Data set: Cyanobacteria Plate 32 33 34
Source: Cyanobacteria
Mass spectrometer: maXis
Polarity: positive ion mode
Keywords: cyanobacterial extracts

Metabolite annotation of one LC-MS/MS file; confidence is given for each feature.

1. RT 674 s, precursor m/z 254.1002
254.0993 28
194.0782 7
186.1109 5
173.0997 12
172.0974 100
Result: Ion C10H17NNaO5+, likely [M+Na]+ of C10H17NO5; structure open. Likely class: Carboxylic acids and derivatives.
Chance of each structure for C10H17NO5 [M+Na]+: 2-[acetyl(2-acetyloxyethyl)amino]ethyl acetate, CC(=O)OCCN(CCOC(C)=O)C(C)=O 0.42 | (2-acetamido-3-acetyloxybutyl) acetate, CC(=O)NC(COC(C)=O)C(C)OC(C)=O 0.04 | CC(=O)OCC(COC(C)=O)N(C)C(C)=O (in silico) 0.03 | none of these 0.51
Peak formulas, by exact mass: 254.0993 C10H17NNaO5+ (precursor) | 194.0782 C8H13NNaO3+ loss of C2H4O2 | 172.0974 C8H14NO3+ loss of C2H3NaO2

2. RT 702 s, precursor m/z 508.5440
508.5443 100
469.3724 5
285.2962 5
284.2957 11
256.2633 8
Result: The ion is C34H70NO+.
Chance of each structure for C34H69NO [M+H]+: N-hexadecyloctadecanamide, CCCCCCCCCCCCCCCCCC(=O)NCCCCCCCCCCCCCCCC 0.42 | N-octadecylhexadecanamide, CCCCCCCCCCCCCCCCCCNC(=O)CCCCCCCCCCCCCCC 0.16 | 3-ethyl-N-hexadecylhexadecanamide, CCCCCCCCCCCCCCCCNC(=O)CC(CC)CCCCCCCCCCCCC 0.09 | none of these 0.33
Peak formulas, by exact mass: 508.5443 C34H70NO+ (precursor) | 284.2957 C18H38NO+ | 256.2633 C16H34NO+

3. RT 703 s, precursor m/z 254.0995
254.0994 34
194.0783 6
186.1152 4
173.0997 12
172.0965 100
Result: Ion C10H17NNaO5+, likely [M+Na]+ of C10H17NO5; structure open. Likely class: Carboxylic acids and derivatives.
Chance of each structure for C10H17NO5 [M+Na]+: 2-[acetyl(2-acetyloxyethyl)amino]ethyl acetate, CC(=O)OCCN(CCOC(C)=O)C(C)=O 0.42 | (2-acetamido-3-acetyloxybutyl) acetate, CC(=O)NC(COC(C)=O)C(C)OC(C)=O 0.04 | CC(=O)OCC(COC(C)=O)N(C)C(C)=O (in silico) 0.03 | none of these 0.51
Peak formulas, by exact mass: 254.0994 C10H17NNaO5+ (precursor) | 194.0783 C8H13NNaO3+ loss of C2H4O2 | 172.0965 C8H14NO3+ loss of C2H3NaO2

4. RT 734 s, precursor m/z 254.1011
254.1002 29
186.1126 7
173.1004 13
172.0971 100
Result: Ion C10H17NNaO5+, likely [M+Na]+ of C10H17NO5; structure open. Likely class: Carboxylic acids and derivatives.
Chance of each structure for C10H17NO5 [M+Na]+: 2-[acetyl(2-acetyloxyethyl)amino]ethyl acetate, CC(=O)OCCN(CCOC(C)=O)C(C)=O 0.42 | (2-acetamido-3-acetyloxybutyl) acetate, CC(=O)NC(COC(C)=O)C(C)OC(C)=O 0.04 | CC(=O)OCC(COC(C)=O)N(C)C(C)=O (in silico) 0.03 | none of these 0.51
Peak formulas, by exact mass: 254.1002 C10H17NNaO5+ (precursor) | 186.1126 C9H16NO3+ loss of CHNaO2 | 172.0971 C8H14NO3+ loss of C2H3NaO2

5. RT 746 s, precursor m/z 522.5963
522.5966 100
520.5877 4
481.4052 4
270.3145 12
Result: The ion is C36H76N+. Likely class: Organonitrogen compounds.
Peak formulas, by exact mass: 522.5966 C36H76N+ (precursor) | 270.3145 C18H40N+
